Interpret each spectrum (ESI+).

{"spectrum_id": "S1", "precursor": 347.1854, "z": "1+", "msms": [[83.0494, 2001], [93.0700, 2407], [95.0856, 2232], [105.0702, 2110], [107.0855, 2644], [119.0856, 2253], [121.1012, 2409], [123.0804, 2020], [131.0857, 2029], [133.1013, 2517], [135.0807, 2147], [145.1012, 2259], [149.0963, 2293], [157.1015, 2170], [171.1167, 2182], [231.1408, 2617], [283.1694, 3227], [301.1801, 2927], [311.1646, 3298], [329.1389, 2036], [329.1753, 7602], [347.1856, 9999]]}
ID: Ion formula C20H27O5+; adduct and structure open. Eluted at 405 s.
Peaks: 83.0494 C5H7O+; 93.0700 C7H9+; 95.0856 C7H11+; 105.0702 C8H9+; 107.0855 C8H11+; 119.0856 C9H11+; 123.0804 C8H11O+; 131.0857 C10H11+; 133.1013 C10H13+; 135.0807 C9H11O+; 145.1012 C11H13+; 149.0963 C10H13O+; 157.1015 C12H13+; 171.1167 C13H15+; 283.1694 C19H23O2+ (loss of CH2O2 + H2O); 301.1801 C19H25O3+ (loss of CH2O2); 311.1646 C20H23O3+ (loss of 2 H2O); 329.1753 C20H25O4+ (loss of H2O); 347.1856 C20H27O5+ (precursor)

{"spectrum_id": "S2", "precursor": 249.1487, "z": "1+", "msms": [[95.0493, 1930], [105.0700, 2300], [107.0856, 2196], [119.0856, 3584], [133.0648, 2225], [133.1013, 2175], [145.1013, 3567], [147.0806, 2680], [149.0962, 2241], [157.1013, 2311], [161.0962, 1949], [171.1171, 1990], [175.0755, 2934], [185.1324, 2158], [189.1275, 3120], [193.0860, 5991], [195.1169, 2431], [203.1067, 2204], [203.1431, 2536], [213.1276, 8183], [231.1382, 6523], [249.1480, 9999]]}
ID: Ion C15H21O3+, likely [M+H]+ of C15H20O3; structure open. Eluted at 405 s.
Peaks: 95.0493 C6H7O+; 105.0700 C8H9+; 107.0856 C8H11+; 119.0856 C9H11+; 133.0648 C9H9O+; 133.1013 C10H13+; 145.1013 C11H13+; 147.0806 C10H11O+; 149.0962 C10H13O+; 157.1013 C12H13+ (loss of C3H8O3); 161.0962 C11H13O+ (loss of C4H8O2); 171.1171 C13H15+ (loss of C2H6O3); 175.0755 C11H11O2+ (loss of C4H10O); 185.1324 C14H17+ (loss of CH2O2 + H2O); 189.1275 C13H17O+ (loss of C2H4O2); 193.0860 C11H13O3+ (loss of C4H8); 195.1169 C15H15+ (loss of 3 H2O); 203.1067 C13H15O2+ (loss of C2H6O); 203.1431 C14H19O+ (loss of CH2O2); 213.1276 C15H17O+ (loss of 2 H2O); 231.1382 C15H19O2+ (loss of H2O); 249.1480 C15H21O3+ (precursor)

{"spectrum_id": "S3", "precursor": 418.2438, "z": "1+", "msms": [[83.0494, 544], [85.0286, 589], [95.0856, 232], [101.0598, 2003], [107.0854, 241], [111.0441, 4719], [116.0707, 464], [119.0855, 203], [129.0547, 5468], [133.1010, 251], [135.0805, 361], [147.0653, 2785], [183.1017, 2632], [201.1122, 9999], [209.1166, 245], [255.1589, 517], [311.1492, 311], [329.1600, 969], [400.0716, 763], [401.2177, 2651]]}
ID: Ion formula C20H36NO8+; adduct and structure open. Eluted at 404 s.
Peaks: 83.0494 C5H7O+; 85.0286 C4H5O2+; 101.0598 C5H9O2+; 111.0441 C6H7O2+; 129.0547 C6H9O3+; 147.0653 C6H11O4+; 183.1017 C10H15O3+; 201.1122 C10H17O4+; 255.1589 C14H23O4+; 329.1600 C16H25O7+ (loss of C4H11NO); 401.2177 C20H33O8+ (loss of NH3)

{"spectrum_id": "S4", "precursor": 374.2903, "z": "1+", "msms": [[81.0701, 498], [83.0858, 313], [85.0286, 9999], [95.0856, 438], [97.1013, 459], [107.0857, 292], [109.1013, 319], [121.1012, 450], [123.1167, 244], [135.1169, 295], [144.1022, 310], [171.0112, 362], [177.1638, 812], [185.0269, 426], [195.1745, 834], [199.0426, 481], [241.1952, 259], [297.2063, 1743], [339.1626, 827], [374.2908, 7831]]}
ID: Level 3: CAR 13:0;O | C20H39NO5 | [M+H]+. Eluted at 400 s.
Peaks: 81.0701 C6H9+; 85.0286 C4H5O2+; 95.0856 C7H11+; 97.1013 C7H13+; 177.1638 C13H21+; 195.1745 C13H23O+; 297.2063 C17H29O4+ (loss of C3H11NO); 374.2908 C20H40NO5+ (precursor)

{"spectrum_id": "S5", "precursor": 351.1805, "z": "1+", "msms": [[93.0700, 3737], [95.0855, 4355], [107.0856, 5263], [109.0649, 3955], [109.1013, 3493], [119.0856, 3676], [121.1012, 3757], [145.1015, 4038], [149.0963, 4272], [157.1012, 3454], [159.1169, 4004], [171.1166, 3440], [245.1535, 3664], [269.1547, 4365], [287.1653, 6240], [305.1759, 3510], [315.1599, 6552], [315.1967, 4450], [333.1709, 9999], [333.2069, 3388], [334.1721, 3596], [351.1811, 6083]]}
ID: Ion formula C19H27O6+; adduct and structure open. Eluted at 403 s.
Peaks: 93.0700 C7H9+; 95.0855 C7H11+; 107.0856 C8H11+; 109.0649 C7H9O+; 109.1013 C8H13+; 119.0856 C9H11+; 145.1015 C11H13+; 149.0963 C10H13O+; 157.1012 C12H13+; 159.1169 C12H15+; 171.1166 C13H15+; 245.1535 C16H21O2+; 269.1547 C18H21O2+ (loss of CH6O4); 287.1653 C18H23O3+ (loss of CH2O2 + H2O); 305.1759 C18H25O4+ (loss of CH2O2); 315.1599 C19H23O4+ (loss of 2 H2O); 333.1709 C19H25O5+ (loss of H2O); 351.1811 C19H27O6+ (precursor)

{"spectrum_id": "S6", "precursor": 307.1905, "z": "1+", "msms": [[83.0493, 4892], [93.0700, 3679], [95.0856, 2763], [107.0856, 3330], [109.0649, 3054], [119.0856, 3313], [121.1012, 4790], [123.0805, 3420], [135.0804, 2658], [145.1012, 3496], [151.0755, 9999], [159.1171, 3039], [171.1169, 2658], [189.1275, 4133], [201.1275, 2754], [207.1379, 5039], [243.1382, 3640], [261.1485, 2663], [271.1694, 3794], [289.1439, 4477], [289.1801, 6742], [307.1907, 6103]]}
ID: Ion formula C18H27O4+; adduct and structure open. Eluted at 406 s.
Peaks: 83.0493 C5H7O+; 93.0700 C7H9+; 95.0856 C7H11+; 107.0856 C8H11+; 109.0649 C7H9O+; 119.0856 C9H11+; 123.0805 C8H11O+; 135.0804 C9H11O+; 145.1012 C11H13+; 151.0755 C9H11O2+; 159.1171 C12H15+; 171.1169 C13H15+; 189.1275 C13H17O+; 201.1275 C14H17O+; 207.1379 C13H19O2+; 243.1382 C16H19O2+ (loss of C2H8O2); 261.1485 C16H21O3+ (loss of C2H6O); 271.1694 C18H23O2+ (loss of 2 H2O); 289.1801 C18H25O3+ (loss of H2O); 307.1907 C18H27O4+ (precursor)

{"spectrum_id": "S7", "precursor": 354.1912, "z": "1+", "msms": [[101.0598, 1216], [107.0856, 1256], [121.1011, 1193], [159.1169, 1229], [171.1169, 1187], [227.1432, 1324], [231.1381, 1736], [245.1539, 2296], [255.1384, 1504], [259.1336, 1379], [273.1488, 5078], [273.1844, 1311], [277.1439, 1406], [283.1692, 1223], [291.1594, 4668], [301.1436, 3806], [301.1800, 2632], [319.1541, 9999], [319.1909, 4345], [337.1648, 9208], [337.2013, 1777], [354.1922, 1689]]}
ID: Ion C18H28NO6+, likely [M+NH4]+ of C18H24O6; structure open. Eluted at 397 s.
Peaks: 101.0598 C5H9O2+; 107.0856 C8H11+; 159.1169 C12H15+; 171.1169 C13H15+; 227.1432 C16H19O+; 231.1381 C15H19O2+; 245.1539 C16H21O2+; 255.1384 C17H19O2+ (loss of CH9NO4); 259.1336 C16H19O3+ (loss of C2H9NO3); 273.1488 C17H21O3+ (loss of CH7NO3); 277.1439 C16H21O4+ (loss of C2H7NO2); 291.1594 C17H23O4+ (loss of CH5NO2); 301.1436 C18H21O4+ (loss of 2 H2O + NH3); 319.1541 C18H23O5+ (loss of H2O + NH3); 337.1648 C18H25O6+ (loss of NH3); 354.1922 C18H28NO6+ (precursor)

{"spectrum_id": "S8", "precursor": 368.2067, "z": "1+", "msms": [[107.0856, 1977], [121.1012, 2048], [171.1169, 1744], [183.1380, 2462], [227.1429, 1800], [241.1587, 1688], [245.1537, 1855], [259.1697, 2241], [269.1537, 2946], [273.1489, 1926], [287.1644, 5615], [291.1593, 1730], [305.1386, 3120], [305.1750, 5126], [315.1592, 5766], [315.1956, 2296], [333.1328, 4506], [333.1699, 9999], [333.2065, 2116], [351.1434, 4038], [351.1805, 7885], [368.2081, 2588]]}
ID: Ion C19H30NO6+, likely [M+NH4]+ of C19H26O6; structure open. Eluted at 403 s.
Peaks: 107.0856 C8H11+; 171.1169 C13H15+; 183.1380 C11H19O2+; 227.1429 C16H19O+; 241.1587 C17H21O+; 245.1537 C16H21O2+; 259.1697 C17H23O2+; 269.1537 C18H21O2+ (loss of CH9NO4); 273.1489 C17H21O3+ (loss of C2H9NO3); 287.1644 C18H23O3+ (loss of CH7NO3); 291.1593 C17H23O4+ (loss of C2H7NO2); 305.1386 C17H21O5+ (loss of C2H9NO); 305.1750 C18H25O4+ (loss of CH5NO2); 315.1592 C19H23O4+ (loss of 2 H2O + NH3); 333.1699 C19H25O5+ (loss of H2O + NH3); 351.1805 C19H27O6+ (loss of NH3); 368.2081 C19H30NO6+ (precursor)

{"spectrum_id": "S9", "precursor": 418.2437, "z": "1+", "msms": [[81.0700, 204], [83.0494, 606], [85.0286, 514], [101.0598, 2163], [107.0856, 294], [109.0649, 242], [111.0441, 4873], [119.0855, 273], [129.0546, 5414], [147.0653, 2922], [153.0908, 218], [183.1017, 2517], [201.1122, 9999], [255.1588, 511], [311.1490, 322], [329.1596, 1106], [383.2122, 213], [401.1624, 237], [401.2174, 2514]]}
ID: Ion formula C20H36NO8+; adduct and structure open. Eluted at 398 s.
Peaks: 83.0494 C5H7O+; 85.0286 C4H5O2+; 101.0598 C5H9O2+; 111.0441 C6H7O2+; 129.0546 C6H9O3+; 147.0653 C6H11O4+; 183.1017 C10H15O3+; 201.1122 C10H17O4+; 255.1588 C14H23O4+; 329.1596 C16H25O7+ (loss of C4H11NO); 401.2174 C20H33O8+ (loss of NH3)

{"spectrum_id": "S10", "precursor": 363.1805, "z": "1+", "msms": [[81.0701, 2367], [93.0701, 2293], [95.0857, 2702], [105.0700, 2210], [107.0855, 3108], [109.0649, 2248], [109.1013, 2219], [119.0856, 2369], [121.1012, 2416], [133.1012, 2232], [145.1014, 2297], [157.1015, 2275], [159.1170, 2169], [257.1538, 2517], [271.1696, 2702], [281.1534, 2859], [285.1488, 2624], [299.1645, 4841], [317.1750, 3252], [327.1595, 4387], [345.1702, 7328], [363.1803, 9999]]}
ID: Ion formula C20H27O6+; adduct and structure open. Eluted at 407 s.
Peaks: 81.0701 C6H9+; 93.0701 C7H9+; 95.0857 C7H11+; 105.0700 C8H9+; 107.0855 C8H11+; 109.0649 C7H9O+; 109.1013 C8H13+; 119.0856 C9H11+; 133.1012 C10H13+; 145.1014 C11H13+; 157.1015 C12H13+; 159.1170 C12H15+; 257.1538 C17H21O2+; 271.1696 C18H23O2+ (loss of C2H4O4); 281.1534 C19H21O2+ (loss of CH6O4); 285.1488 C18H21O3+ (loss of C2H6O3); 299.1645 C19H23O3+ (loss of CH2O2 + H2O); 317.1750 C19H25O4+ (loss of CH2O2); 327.1595 C20H23O4+ (loss of 2 H2O); 345.1702 C20H25O5+ (loss of H2O); 363.1803 C20H27O6+ (precursor)

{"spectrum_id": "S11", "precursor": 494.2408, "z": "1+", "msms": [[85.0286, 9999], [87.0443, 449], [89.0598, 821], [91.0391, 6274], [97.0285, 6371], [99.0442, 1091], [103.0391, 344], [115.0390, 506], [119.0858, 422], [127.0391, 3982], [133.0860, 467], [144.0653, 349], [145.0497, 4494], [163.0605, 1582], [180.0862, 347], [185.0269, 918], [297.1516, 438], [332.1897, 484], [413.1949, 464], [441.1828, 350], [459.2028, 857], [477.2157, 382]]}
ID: Ion C22H40NO9S+, likely [M+NH4]+ of C22H36O9S; structure open. Eluted at 402 s.
Peaks: 85.0286 C4H5O2+; 87.0443 C4H7O2+; 89.0598 C4H9O2+; 91.0391 C3H7O3+; 97.0285 C5H5O2+; 99.0442 C5H7O2+; 115.0390 C5H7O3+; 119.0858 C9H11+; 127.0391 C6H7O3+; 133.0860 C6H13O3+; 145.0497 C6H9O4+; 163.0605 C6H11O5+; 185.0269 C8H9O3S+; 297.1516 C16H25O3S+; 332.1897 C16H30NO4S+
Possible structures for C22H36O9S [M+NH4]+ (probability): O=S(=O)(O)c1ccc(CCCCCCCCCCOC2OC(CO)C(O)C(O)C2O)cc1 (in silico): 0.10; none of these: 0.90

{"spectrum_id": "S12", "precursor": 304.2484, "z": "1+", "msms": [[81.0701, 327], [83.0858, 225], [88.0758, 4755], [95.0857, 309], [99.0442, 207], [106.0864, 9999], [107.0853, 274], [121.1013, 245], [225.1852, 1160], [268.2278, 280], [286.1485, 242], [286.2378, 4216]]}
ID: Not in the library, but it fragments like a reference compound (O=C(CCCCCCCCCO)N(CCO)CCO) offset by +28.0313 = +C2H4. 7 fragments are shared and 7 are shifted. Formula C16H33NO4, [M+H]+. The scaffold is a hypothesis. Eluted at 400 s.
Peaks: 81.0701 C6H9+; 83.0858 C6H11+; 88.0758 C4H10NO+; 95.0857 C7H11+; 106.0864 C4H12NO2+; 107.0853 C8H11+; 268.2278 C16H30NO2+ (loss of 2 H2O); 286.2378 C16H32NO3+ (loss of H2O)

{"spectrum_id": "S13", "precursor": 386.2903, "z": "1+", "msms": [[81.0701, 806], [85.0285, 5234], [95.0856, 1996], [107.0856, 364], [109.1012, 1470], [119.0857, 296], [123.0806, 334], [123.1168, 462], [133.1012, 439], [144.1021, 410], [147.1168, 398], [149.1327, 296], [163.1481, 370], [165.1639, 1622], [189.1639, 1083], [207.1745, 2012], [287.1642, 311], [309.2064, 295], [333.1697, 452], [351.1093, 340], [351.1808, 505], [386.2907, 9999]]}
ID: Lipid: CAR 14:1;O (C21H39NO5, [M+H]+). Eluted at 406 s.
Peaks: 81.0701 C6H9+; 85.0285 C4H5O2+; 95.0856 C7H11+; 107.0856 C8H11+; 109.1012 C8H13+; 119.0857 C9H11+; 123.0806 C8H11O+; 123.1168 C9H15+; 133.1012 C10H13+; 144.1021 C7H14NO2+; 147.1168 C11H15+; 149.1327 C11H17+; 163.1481 C12H19+; 165.1639 C12H21+; 189.1639 C14H21+; 207.1745 C14H23O+; 309.2064 C18H29O4+ (loss of C3H11NO); 386.2907 C21H40NO5+ (precursor)

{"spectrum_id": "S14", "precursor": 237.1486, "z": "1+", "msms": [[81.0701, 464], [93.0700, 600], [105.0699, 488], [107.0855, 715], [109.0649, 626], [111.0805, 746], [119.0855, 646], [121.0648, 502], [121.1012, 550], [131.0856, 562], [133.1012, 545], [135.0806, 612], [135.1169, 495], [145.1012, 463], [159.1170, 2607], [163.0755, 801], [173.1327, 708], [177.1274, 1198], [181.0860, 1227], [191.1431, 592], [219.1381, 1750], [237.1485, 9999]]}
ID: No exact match. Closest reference: Walleminone, C=C1CC(O)C(O)C(C)C(=O)CC2C1CC2(C)C ([M+H-H2O]+ 235.1693), shifted by +1.9793 (+O -CH2). (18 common, 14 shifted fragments) That gives C14H21O3+. The scaffold is a hypothesis. Eluted at 403 s.
Peaks: 81.0701 C6H9+; 93.0700 C7H9+; 105.0699 C8H9+; 107.0855 C8H11+; 109.0649 C7H9O+; 111.0805 C7H11O+; 119.0855 C9H11+; 121.0648 C8H9O+; 131.0856 C10H11+; 133.1012 C10H13+; 135.0806 C9H11O+; 135.1169 C10H15+; 145.1012 C11H13+ (loss of C3H8O3); 159.1170 C12H15+ (loss of C2H6O3); 163.0755 C10H11O2+ (loss of C4H10O); 173.1327 C13H17+ (loss of CH2O2 + H2O); 177.1274 C12H17O+ (loss of C2H4O2); 181.0860 C10H13O3+ (loss of C4H8); 191.1431 C13H19O+ (loss of CH2O2); 219.1381 C14H19O2+ (loss of H2O); 237.1485 C14H21O3+ (precursor)

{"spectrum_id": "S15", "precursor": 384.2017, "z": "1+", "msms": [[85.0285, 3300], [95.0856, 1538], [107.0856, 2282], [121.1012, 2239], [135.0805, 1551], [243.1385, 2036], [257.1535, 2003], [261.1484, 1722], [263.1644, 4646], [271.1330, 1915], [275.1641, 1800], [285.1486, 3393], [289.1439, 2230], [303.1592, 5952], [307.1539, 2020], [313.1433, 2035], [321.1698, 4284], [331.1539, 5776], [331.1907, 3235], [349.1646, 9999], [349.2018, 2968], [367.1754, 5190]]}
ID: Ion C19H30NO7+, likely [M+NH4]+ of C19H26O7; structure open. Eluted at 403 s.
Peaks: 85.0285 C4H5O2+; 95.0856 C7H11+; 107.0856 C8H11+; 135.0805 C9H11O+; 243.1385 C16H19O2+; 257.1535 C17H21O2+; 261.1484 C16H21O3+; 263.1644 C16H23O3+; 271.1330 C17H19O3+; 275.1641 C17H23O3+; 285.1486 C18H21O3+ (loss of CH9NO4); 289.1439 C17H21O4+ (loss of C2H9NO3); 303.1592 C18H23O4+ (loss of CH7NO3); 307.1539 C17H23O5+ (loss of C2H7NO2); 313.1433 C19H21O4+ (loss of H9NO3); 321.1698 C18H25O5+ (loss of CH5NO2); 331.1539 C19H23O5+ (loss of 2 H2O + NH3); 349.1646 C19H25O6+ (loss of H2O + NH3); 367.1754 C19H27O7+ (loss of NH3)

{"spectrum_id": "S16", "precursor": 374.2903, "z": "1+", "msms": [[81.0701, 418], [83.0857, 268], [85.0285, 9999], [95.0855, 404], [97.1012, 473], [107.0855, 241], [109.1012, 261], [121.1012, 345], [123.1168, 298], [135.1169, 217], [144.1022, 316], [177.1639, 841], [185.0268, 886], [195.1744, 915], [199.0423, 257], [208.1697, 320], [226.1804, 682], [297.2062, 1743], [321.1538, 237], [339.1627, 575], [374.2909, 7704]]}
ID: [M+H]+ of CAR 13:0;O, C20H39NO5 (rule-based lipid annotation). Eluted at 406 s.
Peaks: 81.0701 C6H9+; 85.0285 C4H5O2+; 95.0855 C7H11+; 97.1012 C7H13+; 177.1639 C13H21+; 195.1744 C13H23O+; 226.1804 C13H24NO2+; 297.2062 C17H29O4+ (loss of C3H11NO); 374.2909 C20H40NO5+ (precursor)

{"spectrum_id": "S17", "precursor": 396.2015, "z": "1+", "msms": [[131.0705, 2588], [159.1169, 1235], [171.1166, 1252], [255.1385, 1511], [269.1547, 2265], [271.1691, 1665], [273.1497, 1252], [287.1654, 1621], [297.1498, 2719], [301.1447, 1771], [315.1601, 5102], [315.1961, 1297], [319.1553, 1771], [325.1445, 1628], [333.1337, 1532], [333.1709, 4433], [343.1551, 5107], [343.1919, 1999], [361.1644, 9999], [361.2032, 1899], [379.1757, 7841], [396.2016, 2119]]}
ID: Ion C20H30NO7+, likely [M+NH4]+ of C20H26O7; structure open. Eluted at 402 s.
Peaks: 131.0705 C6H11O3+; 159.1169 C12H15+; 171.1166 C13H15+; 255.1385 C17H19O2+; 269.1547 C18H21O2+; 271.1691 C18H23O2+; 273.1497 C17H21O3+; 301.1447 C18H21O4+ (loss of C2H9NO3); 315.1601 C19H23O4+ (loss of CH7NO3); 319.1553 C18H23O5+ (loss of C2H7NO2); 325.1445 C20H21O4+ (loss of H9NO3); 333.1337 C18H21O6+ (loss of C2H9NO); 333.1709 C19H25O5+ (loss of CH5NO2); 343.1551 C20H23O5+ (loss of 2 H2O + NH3); 361.1644 C20H25O6+ (loss of H2O + NH3); 379.1757 C20H27O7+ (loss of NH3); 396.2016 C20H30NO7+ (precursor)

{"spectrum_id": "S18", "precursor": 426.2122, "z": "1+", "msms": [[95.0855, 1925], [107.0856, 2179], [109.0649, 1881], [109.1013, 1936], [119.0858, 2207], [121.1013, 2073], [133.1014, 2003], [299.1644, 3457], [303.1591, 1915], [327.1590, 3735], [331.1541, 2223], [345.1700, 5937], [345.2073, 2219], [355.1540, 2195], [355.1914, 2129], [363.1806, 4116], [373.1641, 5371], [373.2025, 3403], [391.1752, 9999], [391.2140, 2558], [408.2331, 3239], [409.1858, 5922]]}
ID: Ion C21H32NO8+, likely [M+NH4]+ of C21H28O8; structure open. Eluted at 407 s.
Peaks: 95.0855 C7H11+; 107.0856 C8H11+; 109.0649 C7H9O+; 109.1013 C8H13+; 119.0858 C9H11+; 133.1014 C10H13+; 299.1644 C19H23O3+; 303.1591 C18H23O4+; 327.1590 C20H23O4+ (loss of CH9NO4); 331.1541 C19H23O5+ (loss of C2H9NO3); 345.1700 C20H25O5+ (loss of CH7NO3); 355.1540 C21H23O5+ (loss of H9NO3); 363.1806 C20H27O6+ (loss of CH5NO2); 373.1641 C21H25O6+ (loss of 2 H2O + NH3); 391.1752 C21H27O7+ (loss of H2O + NH3); 409.1858 C21H29O8+ (loss of NH3)

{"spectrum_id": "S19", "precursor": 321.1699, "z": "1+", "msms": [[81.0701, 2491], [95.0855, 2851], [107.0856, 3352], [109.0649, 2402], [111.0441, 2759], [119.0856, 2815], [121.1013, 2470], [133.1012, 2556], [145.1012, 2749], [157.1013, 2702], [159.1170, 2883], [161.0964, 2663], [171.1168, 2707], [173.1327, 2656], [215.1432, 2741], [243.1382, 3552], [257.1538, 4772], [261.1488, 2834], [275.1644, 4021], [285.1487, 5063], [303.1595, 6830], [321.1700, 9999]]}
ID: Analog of Burrodin (C=C1C(=O)OC2CC(C)C3C(O)CC(=O)C3(C)CC12); mass difference +56.0262, +C3H4O. 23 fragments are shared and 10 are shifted. Formula C18H24O5, [M+H]+. The link is tentative. Possibly an in-source product of S15. Eluted at 402 s.
Peaks: 81.0701 C6H9+; 95.0855 C7H11+; 107.0856 C8H11+; 109.0649 C7H9O+; 111.0441 C6H7O2+; 119.0856 C9H11+; 133.1012 C10H13+; 145.1012 C11H13+; 157.1013 C12H13+; 159.1170 C12H15+; 161.0964 C11H13O+; 173.1327 C13H17+; 215.1432 C15H19O+; 243.1382 C16H19O2+ (loss of C2H6O3); 257.1538 C17H21O2+ (loss of CH2O2 + H2O); 261.1488 C16H21O3+ (loss of C2H4O2); 275.1644 C17H23O3+ (loss of CH2O2); 285.1487 C18H21O3+ (loss of 2 H2O); 303.1595 C18H23O4+ (loss of H2O); 321.1700 C18H25O5+ (precursor)

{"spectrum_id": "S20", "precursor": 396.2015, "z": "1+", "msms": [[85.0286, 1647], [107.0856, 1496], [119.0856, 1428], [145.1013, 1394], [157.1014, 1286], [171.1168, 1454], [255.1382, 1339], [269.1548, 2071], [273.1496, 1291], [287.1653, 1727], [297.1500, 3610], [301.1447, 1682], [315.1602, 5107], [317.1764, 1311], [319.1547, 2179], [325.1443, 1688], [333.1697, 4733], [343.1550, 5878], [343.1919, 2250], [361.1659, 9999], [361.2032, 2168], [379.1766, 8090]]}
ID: Ion C20H30NO7+, likely [M+NH4]+ of C20H26O7; structure open. Eluted at 396 s.
Peaks: 85.0286 C4H5O2+; 107.0856 C8H11+; 119.0856 C9H11+; 145.1013 C11H13+; 157.1014 C12H13+; 171.1168 C13H15+; 255.1382 C17H19O2+; 269.1548 C18H21O2+; 273.1496 C17H21O3+; 287.1653 C18H23O3+; 301.1447 C18H21O4+ (loss of C2H9NO3); 315.1602 C19H23O4+ (loss of CH7NO3); 319.1547 C18H23O5+ (loss of C2H7NO2); 325.1443 C20H21O4+ (loss of H9NO3); 333.1697 C19H25O5+ (loss of CH5NO2); 343.1550 C20H23O5+ (loss of 2 H2O + NH3); 361.1659 C20H25O6+ (loss of H2O + NH3); 379.1766 C20H27O7+ (loss of NH3)

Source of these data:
Source given for the study: environmental samples
Mass spectrometer: Q Exactive
Study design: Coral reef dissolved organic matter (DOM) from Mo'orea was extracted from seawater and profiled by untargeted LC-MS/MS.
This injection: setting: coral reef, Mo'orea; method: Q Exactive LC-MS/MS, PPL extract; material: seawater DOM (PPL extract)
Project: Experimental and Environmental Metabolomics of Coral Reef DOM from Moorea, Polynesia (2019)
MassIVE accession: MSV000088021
